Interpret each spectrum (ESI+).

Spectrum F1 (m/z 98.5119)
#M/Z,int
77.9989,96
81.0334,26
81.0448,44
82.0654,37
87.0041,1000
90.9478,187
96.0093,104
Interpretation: Unassigned. RT 256 s.

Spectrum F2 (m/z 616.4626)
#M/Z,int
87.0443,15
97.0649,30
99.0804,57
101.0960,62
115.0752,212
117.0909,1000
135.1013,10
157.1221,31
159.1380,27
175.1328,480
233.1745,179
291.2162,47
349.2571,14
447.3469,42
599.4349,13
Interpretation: PPG (10), CC(O)COC(C)COC(C)COC(C)COC(C)COC(C)COC(C)COC(C)COC(C)COC(C)CO or a close isomer (C30H62O11, [M+NH4]+). Class: Organooxygen compounds. (p = 0.95). RT 258 s.
Annotated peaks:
- 99.0804: C6H11O+
- 101.0960: C6H13O+
- 115.0752: C6H11O2+
- 117.0909: C6H13O2+
- 175.1328: C9H19O3+
- 233.1745: C12H25O4+
- 291.2162: C15H31O5+
Structure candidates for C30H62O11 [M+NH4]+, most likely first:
- PPG (10), CC(O)COC(C)COC(C)COC(C)COC(C)COC(C)COC(C)COC(C)COC(C)COC(C)CO (0.48)
- CC(O)COC(C)COC(C)COC(C)COC(C)COCC(C)OCC(C)OCC(C)OCC(C)OCC(C)O (0.10)
- something else (0.42)

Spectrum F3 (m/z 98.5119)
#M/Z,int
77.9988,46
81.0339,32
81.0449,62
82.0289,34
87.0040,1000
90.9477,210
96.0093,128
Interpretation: Not annotated. RT 262 s.

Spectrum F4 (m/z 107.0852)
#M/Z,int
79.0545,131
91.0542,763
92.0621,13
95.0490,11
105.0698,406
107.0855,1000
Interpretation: Ion formula C8H11+; adduct and structure open. (p = 1.00). RT 269 s.
Annotated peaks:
- 79.0545: C6H7+ (C2H4 lost)
- 91.0542: C7H7+ (CH4 lost)
- 107.0855: precursor

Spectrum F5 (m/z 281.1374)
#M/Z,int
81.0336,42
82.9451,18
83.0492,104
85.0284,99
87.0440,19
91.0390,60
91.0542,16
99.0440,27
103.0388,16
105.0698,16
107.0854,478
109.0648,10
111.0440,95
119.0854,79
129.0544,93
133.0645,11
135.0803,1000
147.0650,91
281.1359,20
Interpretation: Ion formula C15H21O5+; adduct and structure open. (p = 0.99). RT 269 s.
Annotated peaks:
- 81.0336: C5H5O+
- 83.0492: C5H7O+
- 85.0284: C4H5O2+
- 91.0390: C3H7O3+
- 107.0854: C8H11+
- 111.0440: C6H7O2+
- 119.0854: C9H11+
- 129.0544: C6H9O3+
- 135.0803: C9H11O+
- 147.0650: C6H11O4+
- 281.1359: precursor
Structure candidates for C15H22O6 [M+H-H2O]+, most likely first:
- Cc1ccc(C2OC(CO)C(O)C(C(O)CO)O2)cc1C (0.09)
- Cc1ccc(C2OCC(O)C(C(O)C(O)CO)O2)c(C)c1 (0.05)
- something else (0.86)

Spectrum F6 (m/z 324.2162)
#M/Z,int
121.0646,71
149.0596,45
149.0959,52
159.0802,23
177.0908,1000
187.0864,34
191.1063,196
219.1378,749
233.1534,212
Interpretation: Ion formula C18H30NO4+; adduct and structure open. (p = 0.99). RT 272 s.
Annotated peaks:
- 121.0646: C8H9O+
- 149.0596: C9H9O2+
- 149.0959: C10H13O+
- 177.0908: C11H13O2+
- 191.1063: C12H15O2+
- 219.1378: C14H19O2+
- 233.1534: C15H21O2+ (C3H9NO2 lost)

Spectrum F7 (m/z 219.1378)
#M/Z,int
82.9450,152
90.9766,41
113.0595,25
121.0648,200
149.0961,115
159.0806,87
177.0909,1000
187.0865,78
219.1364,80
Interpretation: Ion formula C14H19O2+; adduct and structure open. (p = 1.00). RT 275 s.
Annotated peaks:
- 121.0648: C8H9O+ (C6H10O lost)
- 149.0961: C10H13O+ (C4H6O lost)
- 159.0806: C11H11O+ (C3H8O lost)
- 177.0909: C11H13O2+ (C3H6 lost)
- 219.1364: precursor

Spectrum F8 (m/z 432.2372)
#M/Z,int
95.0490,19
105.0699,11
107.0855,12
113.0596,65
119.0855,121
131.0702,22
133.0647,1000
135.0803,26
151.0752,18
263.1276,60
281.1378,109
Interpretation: Ion formula C24H34NO6+; adduct and structure open. Class: Benzene and substituted derivatives. (p = 0.99). RT 285 s.
Annotated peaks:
- 113.0596: C6H9O2+
- 119.0855: C9H11+
- 133.0647: C9H9O+
- 263.1276: C15H19O4+
- 281.1378: C15H21O5+

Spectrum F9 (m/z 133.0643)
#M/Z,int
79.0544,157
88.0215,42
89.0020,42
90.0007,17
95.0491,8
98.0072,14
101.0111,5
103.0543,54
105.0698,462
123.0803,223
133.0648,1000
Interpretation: Ion formula C9H9O+; adduct and structure open. Class: Benzene and substituted derivatives. (p = 1.00). RT 286 s.
Annotated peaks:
- 79.0544: C6H7+ (C3H2O lost)
- 103.0543: C8H7+ (CH2O lost)
- 105.0698: C8H9+ (CO lost)
- 133.0648: precursor

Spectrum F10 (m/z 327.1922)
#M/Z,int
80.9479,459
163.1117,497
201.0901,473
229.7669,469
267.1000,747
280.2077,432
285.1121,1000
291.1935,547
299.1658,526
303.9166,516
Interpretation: Unknown. RT 289 s.

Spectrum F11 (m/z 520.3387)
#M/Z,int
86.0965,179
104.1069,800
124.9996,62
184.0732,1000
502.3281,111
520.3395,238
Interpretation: Level 3: LPC 18:2 | C26H50NO7P | [M+H]+. RT 292 s.
Annotated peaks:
- 86.0965: C5H12N+
- 104.1069: C5H14NO+
- 124.9996: C2H6O4P+
- 184.0732: C5H15NO4P+
- 502.3281: C26H49NO6P+ (H2O lost)
- 520.3395: precursor

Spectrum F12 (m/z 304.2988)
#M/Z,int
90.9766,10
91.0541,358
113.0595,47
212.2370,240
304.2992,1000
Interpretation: Benzododecinium, CCCCCCCCCCCC[N+](C)(C)Cc1ccccc1 or a close isomer (C21H38N, [M]+). Class: Benzene and substituted derivatives. (p = 0.97). RT 300 s.
Annotated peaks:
- 91.0541: C7H7+
- 212.2370: C14H30N+ (C7H8 lost)
- 304.2992: precursor
Structure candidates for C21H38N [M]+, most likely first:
- Benzododecinium, CCCCCCCCCCCC[N+](C)(C)Cc1ccccc1 (0.97)
- something else (0.03)

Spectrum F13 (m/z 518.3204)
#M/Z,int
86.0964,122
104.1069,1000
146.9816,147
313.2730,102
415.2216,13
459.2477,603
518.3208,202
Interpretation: [M+Na]+ of LPC 16:0, C24H50NO7P; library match, given at the level the spectrum supports. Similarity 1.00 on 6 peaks. RT 302 s.
Annotated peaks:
- 86.0964: C5H12N+
- 104.1069: C5H14NO+
- 146.9816: C2H5NaO4P+
- 313.2730: C19H37O3+
- 415.2216: C19H37NaO6P+
- 459.2477: C21H41NaO7P+ (C3H9N lost)
- 518.3208: precursor

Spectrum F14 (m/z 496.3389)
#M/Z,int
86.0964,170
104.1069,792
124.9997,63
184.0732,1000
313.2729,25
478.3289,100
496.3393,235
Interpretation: [M+H]+ of LPC 16:0, C24H50NO7P (rule-based lipid annotation). RT 303 s.
Annotated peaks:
- 86.0964: C5H12N+
- 104.1069: C5H14NO+
- 124.9997: C2H6O4P+
- 184.0732: C5H15NO4P+
- 478.3289: C24H49NO6P+ (H2O lost)
- 496.3393: precursor

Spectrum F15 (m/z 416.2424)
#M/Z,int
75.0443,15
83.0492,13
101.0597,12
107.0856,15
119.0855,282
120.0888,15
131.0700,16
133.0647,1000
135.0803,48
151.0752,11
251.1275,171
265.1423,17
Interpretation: Ion formula C24H34NO5+; adduct and structure open. (p = 0.97). RT 306 s.
Annotated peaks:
- 119.0855: C9H11+
- 133.0647: C9H9O+
- 135.0803: C9H11O+
- 251.1275: C14H19O4+

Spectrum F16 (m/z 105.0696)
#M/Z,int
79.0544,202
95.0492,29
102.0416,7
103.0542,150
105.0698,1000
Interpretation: Ion formula C8H9+; adduct and structure open. (p = 1.00). RT 307 s.
Annotated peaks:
- 79.0544: C6H7+ (C2H2 lost)
- 105.0698: precursor

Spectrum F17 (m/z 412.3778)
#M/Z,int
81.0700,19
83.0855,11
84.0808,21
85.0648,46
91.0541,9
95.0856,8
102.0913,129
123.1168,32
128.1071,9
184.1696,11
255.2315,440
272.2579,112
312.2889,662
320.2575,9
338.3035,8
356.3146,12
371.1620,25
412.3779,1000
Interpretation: Likely formula C25H49NO3 ([M+H]+, ion C25H50NO3+). (p = 0.90). RT 310 s.
Annotated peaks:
- 85.0648: C5H9O+
- 102.0913: C5H12NO+
- 123.1168: C9H15+
- 255.2315: C16H31O2+
- 272.2579: C16H34NO2+
- 312.2889: C19H38NO2+
- 412.3779: precursor
Structure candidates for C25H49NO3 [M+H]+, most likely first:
- CCCCCCCCCCCCCC(=O)OCCN1C(C)(C)CC(O)CC1(C)C (in silico) (0.18)
- something else (0.82)

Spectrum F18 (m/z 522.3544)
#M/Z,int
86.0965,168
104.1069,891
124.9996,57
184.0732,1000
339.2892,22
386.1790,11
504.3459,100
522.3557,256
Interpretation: Fragments are those of a lysophosphatidylcholine. Mass fits LPC 18:1, C26H52NO7P, as [M+H]+. RT 311 s.
Annotated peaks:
- 86.0965: C5H12N+
- 104.1069: C5H14NO+
- 124.9996: C2H6O4P+
- 184.0732: C5H15NO4P+
- 504.3459: C26H51NO6P+ (H2O lost)
- 522.3557: precursor

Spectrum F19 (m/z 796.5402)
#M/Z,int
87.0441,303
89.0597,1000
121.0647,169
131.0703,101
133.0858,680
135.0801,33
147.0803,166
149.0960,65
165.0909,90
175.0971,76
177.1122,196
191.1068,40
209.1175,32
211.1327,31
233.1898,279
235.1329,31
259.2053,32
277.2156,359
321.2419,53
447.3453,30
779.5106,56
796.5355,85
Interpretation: Likely formula C40H74O14 ([M+NH4]+, ion C40H78NO14+). (p = 0.97). RT 311 s.
Annotated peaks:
- 87.0441: C4H7O2+
- 89.0597: C4H9O2+
- 121.0647: C8H9O+
- 131.0703: C6H11O3+
- 133.0858: C6H13O3+
- 147.0803: C10H11O+
- 149.0960: C10H13O+
- 165.0909: C10H13O2+
- 175.0971: C8H15O4+
- 177.1122: C8H17O4+
- 233.1898: C16H25O+
- 277.2156: C18H29O2+
- 321.2419: C20H33O3+
- 796.5355: precursor
Structure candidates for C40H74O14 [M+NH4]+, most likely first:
- Triton X-100.13, CC(C)(C)CC(C)(C)c1ccc(OCCOCCOCCOCCOCCOCCOCCOCCOCCOCCOCCOCCOCCO)cc1 (0.48)
- CCCCCCCCc1ccc(OCCOCCOCCOCCOCCOCCOCCOCCOCCOCCOCCOCCOCCO)cc1 (0.15)
- something else (0.37)

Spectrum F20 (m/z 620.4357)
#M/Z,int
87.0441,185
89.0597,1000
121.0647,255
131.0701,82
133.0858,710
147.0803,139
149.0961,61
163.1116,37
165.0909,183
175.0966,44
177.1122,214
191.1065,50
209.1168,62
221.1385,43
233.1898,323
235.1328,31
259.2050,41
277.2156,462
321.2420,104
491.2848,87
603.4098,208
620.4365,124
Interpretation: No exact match. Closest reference: Nonoxynol-9, CCCCCCCCCc1ccc(OCCOCCOCCOCCOCCOCCOCCOCCOCCO)cc1 ([M+NH4]+ 634.4525), shifted by -14.0157 (-CH2). So [M+NH4]+ of C32H58O10. Probably one CH2 fewer (demethylated form or lower homolog); the site is not known. The link is tentative. RT 314 s.
Annotated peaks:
- 87.0441: C4H7O2+
- 89.0597: C4H9O2+
- 121.0647: C8H9O+
- 131.0701: C6H11O3+
- 133.0858: C6H13O3+
- 147.0803: C10H11O+
- 149.0961: C10H13O+
- 163.1116: C11H15O+
- 165.0909: C10H13O2+
- 175.0966: C8H15O4+
- 177.1122: C8H17O4+
- 191.1065: C12H15O2+
- 209.1168: C12H17O3+
- 221.1385: C10H21O5+
- 233.1898: C16H25O+
- 259.2050: C18H27O+
- 277.2156: C18H29O2+
- 321.2420: C20H33O3+
- 491.2848: C24H43O10+
- 603.4098: C32H59O10+ (NH3 lost)
- 620.4365: precursor

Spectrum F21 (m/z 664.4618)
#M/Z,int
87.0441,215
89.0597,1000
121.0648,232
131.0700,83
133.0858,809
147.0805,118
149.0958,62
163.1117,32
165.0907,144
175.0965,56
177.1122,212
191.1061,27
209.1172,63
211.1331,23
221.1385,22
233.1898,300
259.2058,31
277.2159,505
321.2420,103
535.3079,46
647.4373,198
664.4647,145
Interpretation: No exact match. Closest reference: Nonoxynol-9, CCCCCCCCCc1ccc(OCCOCCOCCOCCOCCOCCOCCOCCOCCO)cc1 ([M+NH4]+ 634.4525), shifted by +30.0106 (+CH2O). So [M+NH4]+ of C34H62O11. The link is tentative. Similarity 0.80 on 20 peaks. RT 314 s.
Annotated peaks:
- 87.0441: C4H7O2+
- 89.0597: C4H9O2+
- 121.0648: C8H9O+
- 131.0700: C6H11O3+
- 133.0858: C6H13O3+
- 147.0805: C10H11O+
- 149.0958: C10H13O+
- 163.1117: C11H15O+
- 165.0907: C10H13O2+
- 175.0965: C8H15O4+
- 177.1122: C8H17O4+
- 191.1061: C12H15O2+
- 209.1172: C12H17O3+
- 211.1331: C12H19O3+
- 221.1385: C10H21O5+
- 277.2159: C18H29O2+
- 321.2420: C20H33O3+
- 647.4373: C34H63O11+ (NH3 lost)
- 664.4647: precursor

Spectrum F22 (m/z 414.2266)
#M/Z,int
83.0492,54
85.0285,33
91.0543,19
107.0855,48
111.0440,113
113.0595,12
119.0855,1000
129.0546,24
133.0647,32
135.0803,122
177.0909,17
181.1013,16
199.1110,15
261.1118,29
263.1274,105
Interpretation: Ion formula C24H32NO5+; adduct and structure open. (p = 0.96). RT 316 s.
Annotated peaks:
- 83.0492: C5H7O+
- 107.0855: C8H11+
- 111.0440: C6H7O2+
- 119.0855: C9H11+
- 135.0803: C9H11O+
- 263.1274: C15H19O4+

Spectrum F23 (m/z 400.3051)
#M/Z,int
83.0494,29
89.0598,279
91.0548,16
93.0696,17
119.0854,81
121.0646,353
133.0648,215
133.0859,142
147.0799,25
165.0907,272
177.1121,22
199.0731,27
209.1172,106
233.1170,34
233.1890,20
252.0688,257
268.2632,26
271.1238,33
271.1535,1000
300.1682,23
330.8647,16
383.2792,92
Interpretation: Ion formula C22H42NO5+; adduct and structure open. Class: Benzene and substituted derivatives. (p = 1.00). RT 316 s.
Annotated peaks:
- 119.0854: C9H11+
- 121.0646: C8H9O+
- 133.0648: C9H9O+
- 165.0907: C10H13O2+
- 209.1172: C12H17O3+
- 271.1535: C14H23O5+
- 383.2792: C22H39O5+ (NH3 lost)

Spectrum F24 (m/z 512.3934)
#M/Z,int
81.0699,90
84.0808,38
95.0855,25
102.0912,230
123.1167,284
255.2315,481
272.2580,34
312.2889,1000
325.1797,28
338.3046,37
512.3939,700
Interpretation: Best ion formula, uncertain: C29H54NO6+. (p = 0.77). RT 319 s.
Annotated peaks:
- 81.0699: C6H9+
- 102.0912: C5H12NO+
- 123.1167: C9H15+
- 255.2315: C16H31O2+
- 312.2889: C19H38NO2+
- 512.3939: precursor

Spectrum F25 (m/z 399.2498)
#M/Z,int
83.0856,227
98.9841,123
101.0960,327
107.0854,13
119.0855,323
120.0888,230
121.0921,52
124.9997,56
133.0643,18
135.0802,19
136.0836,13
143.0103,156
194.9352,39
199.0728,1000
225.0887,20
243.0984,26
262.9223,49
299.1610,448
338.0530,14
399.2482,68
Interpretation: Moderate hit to Tri(butoxyethyl)phosphate, CCCCOCCOP(=O)(OCCOCCCC)OCCOCCCC; C18H39O7P as [M+H]+. The formula is firmer than the structure. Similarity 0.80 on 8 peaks. RT 319 s.
Annotated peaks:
- 83.0856: C6H11+
- 98.9841: H4O4P+
- 101.0960: C6H13O+
- 124.9997: C2H6O4P+
- 143.0103: C2H8O5P+
- 199.0728: C6H16O5P+
- 225.0887: C8H18O5P+
- 243.0984: C8H20O6P+
- 299.1610: C12H28O6P+
- 399.2482: precursor

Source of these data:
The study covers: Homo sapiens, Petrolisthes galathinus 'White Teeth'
Acquired on: Q Exactive
Preparation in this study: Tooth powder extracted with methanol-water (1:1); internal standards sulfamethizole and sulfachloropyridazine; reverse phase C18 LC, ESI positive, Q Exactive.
This injection: method: C18 reverse phase, ESI positive, Q Exactive; extract: methanol-water (1:1)
Title: phase2 1000 teeth
Keywords: Teeth, Stains
